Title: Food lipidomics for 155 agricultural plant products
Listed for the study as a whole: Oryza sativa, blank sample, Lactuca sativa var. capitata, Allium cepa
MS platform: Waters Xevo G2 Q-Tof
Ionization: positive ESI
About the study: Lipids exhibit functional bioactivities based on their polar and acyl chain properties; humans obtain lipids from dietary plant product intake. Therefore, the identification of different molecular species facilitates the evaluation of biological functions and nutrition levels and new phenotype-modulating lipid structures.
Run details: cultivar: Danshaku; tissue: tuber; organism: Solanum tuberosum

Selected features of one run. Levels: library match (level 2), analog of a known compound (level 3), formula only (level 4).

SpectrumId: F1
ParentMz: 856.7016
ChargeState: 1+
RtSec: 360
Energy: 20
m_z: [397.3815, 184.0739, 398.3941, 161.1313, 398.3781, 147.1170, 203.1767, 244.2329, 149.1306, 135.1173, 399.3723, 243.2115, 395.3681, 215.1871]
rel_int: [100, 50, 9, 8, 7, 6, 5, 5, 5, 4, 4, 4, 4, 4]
assignment: ["C29H49+", "C12H10NO+", null, "C12H17+", "C28H48N+", "C11H15+", null, null, null, "C10H15+", null, "C18H27+", null, null]
Result: Formula only (level 4): ion C53H94NO7+; adduct uncertain.

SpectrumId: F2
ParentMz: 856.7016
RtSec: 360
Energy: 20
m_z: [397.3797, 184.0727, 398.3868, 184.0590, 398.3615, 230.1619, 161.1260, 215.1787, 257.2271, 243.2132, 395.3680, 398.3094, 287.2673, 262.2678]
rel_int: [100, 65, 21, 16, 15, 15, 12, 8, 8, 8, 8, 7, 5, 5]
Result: Unknown.

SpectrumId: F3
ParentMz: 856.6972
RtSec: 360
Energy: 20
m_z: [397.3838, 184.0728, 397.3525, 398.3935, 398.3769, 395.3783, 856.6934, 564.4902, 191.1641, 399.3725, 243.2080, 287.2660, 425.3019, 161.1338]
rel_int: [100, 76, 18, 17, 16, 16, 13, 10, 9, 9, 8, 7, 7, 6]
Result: Unknown.

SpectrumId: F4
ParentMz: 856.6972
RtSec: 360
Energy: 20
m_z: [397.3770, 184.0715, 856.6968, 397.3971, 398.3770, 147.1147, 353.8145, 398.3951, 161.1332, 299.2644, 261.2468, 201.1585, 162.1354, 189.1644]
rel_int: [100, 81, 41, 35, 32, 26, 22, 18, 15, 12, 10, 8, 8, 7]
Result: No confident match or formula.

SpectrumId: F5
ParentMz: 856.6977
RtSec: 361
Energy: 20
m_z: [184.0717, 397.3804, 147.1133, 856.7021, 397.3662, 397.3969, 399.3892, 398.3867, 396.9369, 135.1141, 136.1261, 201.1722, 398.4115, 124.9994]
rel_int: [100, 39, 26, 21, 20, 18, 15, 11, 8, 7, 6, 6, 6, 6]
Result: Not annotated.

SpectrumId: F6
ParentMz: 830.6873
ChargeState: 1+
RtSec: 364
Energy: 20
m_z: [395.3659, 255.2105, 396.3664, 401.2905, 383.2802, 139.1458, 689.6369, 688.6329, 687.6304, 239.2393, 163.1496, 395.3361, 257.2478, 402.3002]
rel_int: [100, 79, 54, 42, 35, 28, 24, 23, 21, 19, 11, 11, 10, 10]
assignment: ["C29H47+", "C19H27+", "C28H46N+", "C22H41O6+", "C22H39O5+", null, null, "C48H82NO+", "C45H83O4+", "C16H31O+", "C12H19+", null, "C16H33O2+", "C25H40NO3+"]
Result: Ion formula C51H92NO7+; adduct and structure open. Class: Steroids and steroid derivatives. Confidence 0.98.

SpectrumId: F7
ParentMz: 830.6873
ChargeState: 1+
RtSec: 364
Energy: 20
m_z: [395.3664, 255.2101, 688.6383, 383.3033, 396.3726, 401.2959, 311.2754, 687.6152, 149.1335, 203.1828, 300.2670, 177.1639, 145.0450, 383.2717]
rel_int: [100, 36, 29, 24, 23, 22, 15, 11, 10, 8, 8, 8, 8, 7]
assignment: ["C29H47+", "C19H27+", null, null, null, null, "C23H35+", null, "C11H17+", null, "C21H34N+", "C13H21+", null, "C29H35+"]
Result: Ion formula C51H92NO7+; adduct and structure open. Class: Steroids and steroid derivatives. Confidence 0.96.

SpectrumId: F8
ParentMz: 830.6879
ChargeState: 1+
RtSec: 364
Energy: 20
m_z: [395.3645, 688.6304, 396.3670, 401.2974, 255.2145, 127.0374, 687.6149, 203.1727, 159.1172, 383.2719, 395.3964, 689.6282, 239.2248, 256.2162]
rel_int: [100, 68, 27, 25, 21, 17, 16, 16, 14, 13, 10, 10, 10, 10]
assignment: ["C29H47+", "C44H82NO4+", null, null, null, "C6H7O3+", null, null, "C12H15+", "C29H35+", null, null, null, null]
Result: Ion formula C51H92NO7+; adduct and structure open. Class: Steroids and steroid derivatives. Confidence 0.90.

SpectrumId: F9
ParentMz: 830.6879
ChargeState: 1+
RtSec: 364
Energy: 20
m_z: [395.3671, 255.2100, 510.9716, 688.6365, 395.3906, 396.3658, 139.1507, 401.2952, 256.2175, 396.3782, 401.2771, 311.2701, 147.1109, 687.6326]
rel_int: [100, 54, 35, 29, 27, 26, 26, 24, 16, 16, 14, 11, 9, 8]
assignment: ["C29H47+", "C19H27+", null, "C48H82NO+", "C26H51O2+", "C28H46N+", null, null, null, null, null, "C23H35+", null, "C45H83O4+"]
Result: Ion formula C51H92NO7+; adduct and structure open. Confidence 0.99.

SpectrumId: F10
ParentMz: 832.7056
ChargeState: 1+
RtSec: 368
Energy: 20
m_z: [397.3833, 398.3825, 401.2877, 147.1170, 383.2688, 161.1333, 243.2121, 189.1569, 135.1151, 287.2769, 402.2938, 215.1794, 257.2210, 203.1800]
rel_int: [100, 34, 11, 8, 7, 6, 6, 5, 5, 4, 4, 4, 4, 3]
assignment: ["C29H49+", "C28H48N+", null, "C11H15+", null, "C12H17+", "C18H27+", null, "C10H15+", null, null, null, null, null]
Result: Ion formula C51H94NO7+; adduct and structure open. Class: Steroids and steroid derivatives. Confidence 0.97.

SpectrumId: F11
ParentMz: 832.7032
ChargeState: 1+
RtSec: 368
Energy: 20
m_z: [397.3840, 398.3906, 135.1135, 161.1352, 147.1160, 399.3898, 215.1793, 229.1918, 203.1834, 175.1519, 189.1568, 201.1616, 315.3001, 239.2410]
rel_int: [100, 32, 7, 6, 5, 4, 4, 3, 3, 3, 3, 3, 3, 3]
assignment: ["C29H49+", null, null, null, "C11H15+", null, "C16H23+", null, null, null, null, null, null, null]
Result: [M+NH4]+, C51H90O7, CCCCCCCCCCCCCCCC(=O)OCC1OC(OC2CCC3(C)C(=CCC4C3CCC3(C)C(C(C)CCC(CC)C(C)C)CCC43)C2)C(O)C(O)C1O, Sitoindoside I [level 2] Chain isomers are possible. Compound class: Lipids and lipid-like molecules > Steroids and steroid derivatives.

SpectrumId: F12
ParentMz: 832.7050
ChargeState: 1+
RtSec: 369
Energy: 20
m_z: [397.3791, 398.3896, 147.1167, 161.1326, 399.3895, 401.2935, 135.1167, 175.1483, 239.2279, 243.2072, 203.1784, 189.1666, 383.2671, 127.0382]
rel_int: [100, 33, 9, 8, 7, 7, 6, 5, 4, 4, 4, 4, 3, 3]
assignment: ["C29H49+", null, "C11H15+", "C12H17+", null, null, "C10H15+", "C13H19+", null, null, "C15H23+", null, null, "C6H7O3+"]
Result: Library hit: Sitoindoside I; C51H90O7; [M+NH4]+; CCCCCCCCCCCCCCCC(=O)OCC1OC(OC2CCC3(C)C(=CCC4C3CCC3(C)C(C(C)CCC(CC)C(C)C)CCC43)C2)C(O)C(O)C1O. Branching and double-bond position are not determined by this spectrum. Compound class: Lipids and lipid-like molecules / Steroids and steroid derivatives.

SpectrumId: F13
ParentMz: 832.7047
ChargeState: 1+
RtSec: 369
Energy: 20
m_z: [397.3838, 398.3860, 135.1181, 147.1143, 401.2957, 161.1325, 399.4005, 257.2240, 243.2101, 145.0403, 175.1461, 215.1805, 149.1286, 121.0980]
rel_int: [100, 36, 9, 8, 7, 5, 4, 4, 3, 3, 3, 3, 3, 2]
assignment: ["C29H49+", null, "C10H15+", null, null, "C12H17+", null, "C19H29+", "C18H27+", null, null, "C16H23+", null, null]
Result: [M+NH4]+ of Sitoindoside I (C51H90O7); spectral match. C1(O)C(OC2CCC3(C)C(=CCC4C3CCC3(C)C(C(C)CCC(CC)C(C)C)CCC43)C2)OC(COC(=O)CCCCCCCCCCCCCCC)C(O)C1O The spectrum does not place double bonds or branches. Belongs to Lipids and lipid-like molecules > Steroids and steroid derivatives.

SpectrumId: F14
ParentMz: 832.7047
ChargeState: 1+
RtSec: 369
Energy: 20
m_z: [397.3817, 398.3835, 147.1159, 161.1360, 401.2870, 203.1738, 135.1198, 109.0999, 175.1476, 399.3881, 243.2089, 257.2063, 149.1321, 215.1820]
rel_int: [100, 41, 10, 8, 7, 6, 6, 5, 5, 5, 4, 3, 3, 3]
assignment: ["C29H49+", null, "C11H15+", null, null, null, null, "C8H13+", "C13H19+", null, "C18H27+", null, "C11H17+", null]
Result: [M+NH4]+, C51H90O7, CCCCCCCCCCCCCCCC(=O)OCC1OC(OC2CCC3(C)C(=CCC4C3CCC3(C)C(C(C)CCC(CC)C(C)C)CCC43)C2)C(O)C(O)C1O, Sitoindoside I [level 2] Branching and double-bond position are not determined by this spectrum.

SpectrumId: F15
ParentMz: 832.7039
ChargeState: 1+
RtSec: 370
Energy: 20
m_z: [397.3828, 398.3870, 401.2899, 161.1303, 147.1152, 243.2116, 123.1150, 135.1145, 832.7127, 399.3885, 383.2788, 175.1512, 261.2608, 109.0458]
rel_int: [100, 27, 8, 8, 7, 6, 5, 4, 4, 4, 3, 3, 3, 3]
assignment: ["C29H49+", null, "C22H41O6+", null, "C11H15+", "C18H27+", "C9H15+", null, null, null, "C22H39O5+", null, null, null]
Result: Neutral formula C51H90O7 ([M+NH4]+); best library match Sitoindoside I, SMILES CCCCCCCCCCCCCCCC(=O)OCC1OC(OC2CCC3(C)C(=CCC4C3CCC3(C)C(C(C)CCC(CC)C(C)C)CCC43)C2)C(O)C(O)C1O. Chain isomers are possible.

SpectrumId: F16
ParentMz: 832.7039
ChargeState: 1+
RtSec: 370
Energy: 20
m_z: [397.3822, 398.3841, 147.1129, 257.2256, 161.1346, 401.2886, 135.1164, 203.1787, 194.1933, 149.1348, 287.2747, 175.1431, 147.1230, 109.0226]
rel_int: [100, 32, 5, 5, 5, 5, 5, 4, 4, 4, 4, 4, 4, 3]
assignment: ["C29H49+", null, null, "C19H29+", null, "C22H41O6+", "C10H15+", "C15H23+", null, null, "C21H35+", null, null, null]
Result: Sitoindoside I, C51H90O7, [M+NH4]+, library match (level 2). SMILES CCCCCCCCCCCCCCCC(=O)OCC1OC(OC2CCC3(C)C(=CCC4C3CCC3(C)C(C(C)CCC(CC)C(C)C)CCC43)C2)C(O)C(O)C1O Branching and double-bond position are not determined by this spectrum.

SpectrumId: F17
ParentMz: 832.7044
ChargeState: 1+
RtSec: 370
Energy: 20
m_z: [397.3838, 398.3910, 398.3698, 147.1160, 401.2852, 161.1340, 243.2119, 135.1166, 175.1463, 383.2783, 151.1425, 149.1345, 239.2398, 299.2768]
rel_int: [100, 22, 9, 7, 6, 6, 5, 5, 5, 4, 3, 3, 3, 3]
assignment: ["C29H49+", null, null, "C11H15+", "C29H37O+", "C12H17+", "C18H27+", "C10H15+", "C13H19+", "C22H39O5+", null, null, null, null]
Result: Neutral formula C51H90O7 ([M+NH4]+); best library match Sitoindoside I, SMILES CCCCCCCCCCCCCCCC(=O)OCC1OC(OC2CCC3(C)C(=CCC4C3CCC3(C)C(C(C)CCC(CC)C(C)C)CCC43)C2)C(O)C(O)C1O. Chain isomers are possible. Belongs to Steroids and steroid derivatives.

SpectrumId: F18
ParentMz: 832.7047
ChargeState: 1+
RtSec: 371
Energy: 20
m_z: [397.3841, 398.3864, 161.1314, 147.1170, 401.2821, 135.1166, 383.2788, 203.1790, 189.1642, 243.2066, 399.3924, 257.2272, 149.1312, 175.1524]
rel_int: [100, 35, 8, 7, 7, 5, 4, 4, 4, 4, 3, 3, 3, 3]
assignment: ["C29H49+", null, "C12H17+", "C11H15+", null, "C10H15+", "C22H39O5+", "C15H23+", "C14H21+", null, null, "C19H29+", "C11H17+", null]
Result: [M+NH4]+, C51H90O7, CCCCCCCCCCCCCCCC(=O)OCC1OC(OC2CCC3(C)C(=CCC4C3CCC3(C)C(C(C)CCC(CC)C(C)C)CCC43)C2)C(O)C(O)C1O, Sitoindoside I [level 2] Branching and double-bond position are not determined by this spectrum.

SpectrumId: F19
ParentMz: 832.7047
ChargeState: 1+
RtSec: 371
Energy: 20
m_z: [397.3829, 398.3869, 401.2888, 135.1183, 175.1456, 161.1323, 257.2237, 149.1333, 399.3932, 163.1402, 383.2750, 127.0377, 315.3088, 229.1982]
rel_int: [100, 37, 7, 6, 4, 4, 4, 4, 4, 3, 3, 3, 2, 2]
assignment: ["C29H49+", null, "C22H41O6+", "C10H15+", null, "C12H17+", "C19H29+", "C11H17+", null, null, null, "C6H7O3+", null, null]
Result: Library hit: Sitoindoside I; C51H90O7; [M+NH4]+; C(=O)(CCCCCCCCCCCCCCC)OCC1OC(OC2CCC3(C)C(=CCC4C3CCC3(C)C(C(C)CCC(CC)C(C)C)CCC43)C2)C(O)C(O)C1O. Branching and double-bond position are not determined by this spectrum.

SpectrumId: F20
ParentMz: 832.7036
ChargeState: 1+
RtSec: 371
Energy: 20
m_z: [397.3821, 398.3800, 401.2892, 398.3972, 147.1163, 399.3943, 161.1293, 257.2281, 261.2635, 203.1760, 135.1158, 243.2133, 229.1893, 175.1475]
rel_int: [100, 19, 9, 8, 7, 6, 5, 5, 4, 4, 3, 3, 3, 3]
assignment: ["C29H49+", "C28H48N+", "C22H41O6+", null, "C11H15+", "C29H51+", null, "C19H29+", null, null, "C10H15+", "C18H27+", null, "C13H19+"]
Result: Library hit: Sitoindoside I; C51H90O7; [M+NH4]+; CCCCCCCCCCCCCCCC(=O)OCC1OC(OC2CCC3(C)C(=CCC4C3CCC3(C)C(C(C)CCC(CC)C(C)C)CCC43)C2)C(O)C(O)C1O. Branching and double-bond position are not determined by this spectrum. (Lipids and lipid-like molecules / Steroids and steroid derivatives)

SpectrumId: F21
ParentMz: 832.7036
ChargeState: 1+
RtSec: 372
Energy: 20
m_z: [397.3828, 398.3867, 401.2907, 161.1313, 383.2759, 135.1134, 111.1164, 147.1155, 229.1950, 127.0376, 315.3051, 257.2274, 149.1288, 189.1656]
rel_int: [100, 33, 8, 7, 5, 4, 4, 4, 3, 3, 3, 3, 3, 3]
assignment: ["C29H49+", null, "C22H41O6+", "C12H17+", null, null, "C8H15+", "C11H15+", "C17H25+", "C6H7O3+", "C23H39+", "C19H29+", null, "C14H21+"]
Result: Putatively Sitoindoside I (C51H90O7, [M+NH4]+): CC12CCC3C(CC=C4CC(OC5OC(COC(=O)CCCCCCCCCCCCCCC)C(O)C(O)C5O)CCC43C)C1CCC2C(C)CCC(CC)C(C)C Chain isomers are possible. Compound class: Lipids and lipid-like molecules / Steroids and steroid derivatives.

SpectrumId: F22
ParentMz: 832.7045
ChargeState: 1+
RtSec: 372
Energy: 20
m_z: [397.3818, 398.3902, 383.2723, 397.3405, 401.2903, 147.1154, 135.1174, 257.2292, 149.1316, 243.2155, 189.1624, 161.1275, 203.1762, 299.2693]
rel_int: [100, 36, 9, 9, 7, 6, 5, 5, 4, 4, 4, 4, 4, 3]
assignment: ["C29H49+", null, null, null, "C22H41O6+", "C11H15+", "C10H15+", "C19H29+", "C11H17+", null, "C14H21+", null, null, null]
Result: Formula C51H90O7, ion [M+NH4]+. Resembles Sitoindoside I (CCCCCCCCCCCCCCCC(=O)OCC1OC(OC2CCC3(C)C(=CCC4C3CCC3(C)C(C(C)CCC(CC)C(C)C)CCC43)C2)C(O)C(O)C1O) but not peak for peak; possibly an isomer. Chain, branch and double-bond positions are not determined.

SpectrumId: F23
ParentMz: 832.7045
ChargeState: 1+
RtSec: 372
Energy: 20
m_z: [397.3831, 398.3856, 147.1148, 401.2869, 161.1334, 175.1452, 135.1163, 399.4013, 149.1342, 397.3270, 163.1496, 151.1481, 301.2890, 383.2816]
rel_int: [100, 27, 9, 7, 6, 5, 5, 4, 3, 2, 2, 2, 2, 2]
assignment: ["C29H49+", null, null, null, "C12H17+", null, "C10H15+", null, "C11H17+", null, "C12H19+", "C11H19+", "C22H37+", "C22H39O5+"]
Result: Sitoindoside I, C51H90O7, [M+NH4]+, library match (level 2). SMILES CCCCCCCCCCCCCCCC(=O)OCC1OC(OC2CCC3(C)C(=CCC4C3CCC3(C)C(C(C)CCC(CC)C(C)C)CCC43)C2)C(O)C(O)C1O Branching and double-bond position are not determined by this spectrum. Belongs to Lipids and lipid-like molecules / Steroids and steroid derivatives.

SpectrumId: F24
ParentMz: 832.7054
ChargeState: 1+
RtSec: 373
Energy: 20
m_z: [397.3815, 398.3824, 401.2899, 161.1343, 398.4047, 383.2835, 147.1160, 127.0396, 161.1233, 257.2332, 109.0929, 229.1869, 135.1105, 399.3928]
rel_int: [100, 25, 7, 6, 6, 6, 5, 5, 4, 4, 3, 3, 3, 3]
assignment: ["C29H49+", null, "C22H41O6+", "C12H17+", null, null, "C11H15+", "C6H7O3+", null, null, null, null, null, null]
Result: Ion formula C51H94NO7+; adduct and structure open. Class: Steroids and steroid derivatives. Confidence 0.97.

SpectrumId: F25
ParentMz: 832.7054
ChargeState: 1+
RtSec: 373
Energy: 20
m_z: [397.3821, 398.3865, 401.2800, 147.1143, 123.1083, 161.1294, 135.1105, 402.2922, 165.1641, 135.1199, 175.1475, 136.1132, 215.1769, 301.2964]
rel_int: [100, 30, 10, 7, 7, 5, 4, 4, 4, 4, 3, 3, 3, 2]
assignment: ["C29H49+", null, null, null, null, null, null, null, "C12H21+", null, "C13H19+", null, null, null]
Result: Formula C51H90O7, ion [M+NH4]+. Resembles Sitoindoside I (CCCCCCCCCCCCCCCC(=O)OCC1OC(OC2CCC3(C)C(=CCC4C3CCC3(C)C(C(C)CCC(CC)C(C)C)CCC43)C2)C(O)C(O)C1O) but not peak for peak; possibly an isomer. Chain isomers are possible.

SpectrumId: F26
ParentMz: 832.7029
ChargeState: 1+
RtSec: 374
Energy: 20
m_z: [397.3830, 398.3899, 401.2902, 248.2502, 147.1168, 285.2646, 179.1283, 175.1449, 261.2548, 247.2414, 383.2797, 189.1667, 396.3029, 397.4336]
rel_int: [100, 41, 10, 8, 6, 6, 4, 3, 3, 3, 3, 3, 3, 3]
assignment: ["C29H49+", null, "C22H41O6+", null, "C11H15+", null, null, null, "C19H33+", "C18H31+", "C22H39O5+", null, null, null]
Result: [M+NH4]+, C51H90O7, CCCCCCCCCCCCCCCC(=O)OCC1OC(OC2CCC3(C)C(=CCC4C3CCC3(C)C(C(C)CCC(CC)C(C)C)CCC43)C2)C(O)C(O)C1O, Sitoindoside I [level 2] Branching and double-bond position are not determined by this spectrum. (Lipids and lipid-like molecules / Steroids and steroid derivatives)

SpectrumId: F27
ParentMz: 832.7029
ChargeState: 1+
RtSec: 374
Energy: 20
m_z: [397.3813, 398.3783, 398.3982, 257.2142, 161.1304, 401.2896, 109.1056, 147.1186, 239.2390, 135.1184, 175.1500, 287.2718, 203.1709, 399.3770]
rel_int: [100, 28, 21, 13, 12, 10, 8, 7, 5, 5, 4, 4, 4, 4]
assignment: ["C29H49+", "C28H48N+", "C25H52NO2+", null, null, "C22H41O6+", null, "C11H15+", "C16H31O+", "C10H15+", "C13H19+", null, null, null]
Result: Ion formula C51H94NO7+; adduct and structure open. Class: Steroids and steroid derivatives. Confidence 1.00.

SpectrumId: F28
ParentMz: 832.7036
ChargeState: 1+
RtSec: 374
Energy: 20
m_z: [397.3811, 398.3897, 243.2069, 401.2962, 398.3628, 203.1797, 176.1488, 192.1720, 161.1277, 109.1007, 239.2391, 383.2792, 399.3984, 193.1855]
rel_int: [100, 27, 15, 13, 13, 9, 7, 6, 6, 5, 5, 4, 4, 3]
assignment: ["C29H49+", null, null, null, null, "C15H23+", null, null, null, "C8H13+", "C16H31O+", "C22H39O5+", null, null]
Result: Tentative: Sitoindoside I (C51H90O7, [M+NH4]+), CCCCCCCCCCCCCCCC(=O)OCC1OC(OC2CCC3(C)C(=CCC4C3CCC3(C)C(C(C)CCC(CC)C(C)C)CCC43)C2)C(O)C(O)C1O, or a close isomer. Chain, branch and double-bond positions are not determined. Belongs to Steroids and steroid derivatives.

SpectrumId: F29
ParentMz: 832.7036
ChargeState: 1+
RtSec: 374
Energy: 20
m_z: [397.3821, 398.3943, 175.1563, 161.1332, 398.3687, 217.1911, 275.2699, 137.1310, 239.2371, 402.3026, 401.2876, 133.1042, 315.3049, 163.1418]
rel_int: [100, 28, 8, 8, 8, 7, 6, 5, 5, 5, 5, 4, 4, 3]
assignment: ["C29H49+", null, null, "C12H17+", null, null, null, null, "C16H31O+", null, null, null, "C23H39+", null]
Result: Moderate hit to Sitoindoside I, CCCCCCCCCCCCCCCC(=O)OCC1OC(OC2CCC3(C)C(=CCC4C3CCC3(C)C(C(C)CCC(CC)C(C)C)CCC43)C2)C(O)C(O)C1O; C51H90O7 as [M+NH4]+. The formula is firmer than the structure. Chain, branch and double-bond positions are not determined.

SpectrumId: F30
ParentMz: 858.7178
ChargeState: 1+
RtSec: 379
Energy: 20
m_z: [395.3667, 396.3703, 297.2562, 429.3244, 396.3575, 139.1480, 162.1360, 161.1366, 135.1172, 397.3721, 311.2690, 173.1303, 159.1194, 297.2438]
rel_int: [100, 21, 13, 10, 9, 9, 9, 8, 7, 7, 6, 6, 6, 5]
assignment: ["C29H47+", null, "C22H33+", null, null, "C10H19+", null, null, "C10H15+", null, null, null, null, "C18H33O3+"]
Result: Likely formula C53H92O7 ([M+NH4]+, ion C53H96NO7+). Class: Steroids and steroid derivatives. Confidence 0.93.
Ranked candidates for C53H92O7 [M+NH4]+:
  0.30 CCCCCCCCCCCCCCCCCC(=O)OCC1OC(OC2CCC3(C)C(=CCC4C3CCC3(C)C(C(C)C=CC(CC)C(C)C)CCC43)C2)C(O)C(O)C1O
  0.06 CCCCCCCCCCCCCCCCCCC(=O)OCC1OC(OC2CCC3(C)C(=CCC4C3CCC3(C)C(C(C)C=CC(C)C(C)C)CCC43)C2)C(O)C(O)C1O
  0.64 not listed

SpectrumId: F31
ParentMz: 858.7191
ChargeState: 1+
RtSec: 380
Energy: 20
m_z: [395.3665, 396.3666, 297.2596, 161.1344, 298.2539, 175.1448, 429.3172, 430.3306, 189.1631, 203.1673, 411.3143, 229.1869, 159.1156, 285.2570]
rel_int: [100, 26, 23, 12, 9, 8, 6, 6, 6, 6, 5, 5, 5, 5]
assignment: ["C29H47+", "C28H46N+", "C22H33+", null, "C21H32N+", null, null, "C27H44NO3+", "C14H21+", null, null, null, "C12H15+", "C21H33+"]
Result: Ion formula C53H96NO7+; adduct and structure open. Class: Steroids and steroid derivatives. Confidence 0.99.

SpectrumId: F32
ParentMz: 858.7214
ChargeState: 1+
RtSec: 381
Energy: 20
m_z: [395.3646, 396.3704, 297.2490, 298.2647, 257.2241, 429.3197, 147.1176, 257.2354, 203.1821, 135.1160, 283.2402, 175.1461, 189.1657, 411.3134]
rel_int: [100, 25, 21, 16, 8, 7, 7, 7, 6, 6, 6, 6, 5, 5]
assignment: ["C29H47+", null, null, null, "C19H29+", null, "C11H15+", null, null, "C10H15+", "C21H31+", "C13H19+", "C14H21+", null]
Result: Level 3: C53H92O7 | [M+NH4]+ | CCCCCCCCCCCCCCCCCC(=O)OCC1OC(OC2CCC3(C)C(=CCC4C3CCC3(C)C(C(C)C=CC(CC)C(C)C)CCC43)C2)C(O)C(O)C1O or isomer Chain, branch and double-bond positions are not determined.

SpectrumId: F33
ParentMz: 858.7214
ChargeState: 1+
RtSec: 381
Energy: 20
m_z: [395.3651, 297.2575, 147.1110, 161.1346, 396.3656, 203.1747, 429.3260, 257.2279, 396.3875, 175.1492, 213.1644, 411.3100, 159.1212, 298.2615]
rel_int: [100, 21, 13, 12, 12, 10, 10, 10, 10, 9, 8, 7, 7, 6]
assignment: ["C29H47+", "C22H33+", null, null, null, null, null, "C19H29+", "C25H50NO2+", "C13H19+", "C16H21+", "C24H43O5+", null, null]
Result: Likely formula C53H92O7 ([M+NH4]+, ion C53H96NO7+). Confidence 0.93.
Ranked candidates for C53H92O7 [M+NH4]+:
  0.30 CCCCCCCCCCCCCCCCCC(=O)OCC1OC(OC2CCC3(C)C(=CCC4C3CCC3(C)C(C(C)C=CC(CC)C(C)C)CCC43)C2)C(O)C(O)C1O
  0.06 CCCCCCCCCCCCCCCCCCC(=O)OCC1OC(OC2CCC3(C)C(=CCC4C3CCC3(C)C(C(C)C=CC(C)C(C)C)CCC43)C2)C(O)C(O)C1O
  0.64 not listed
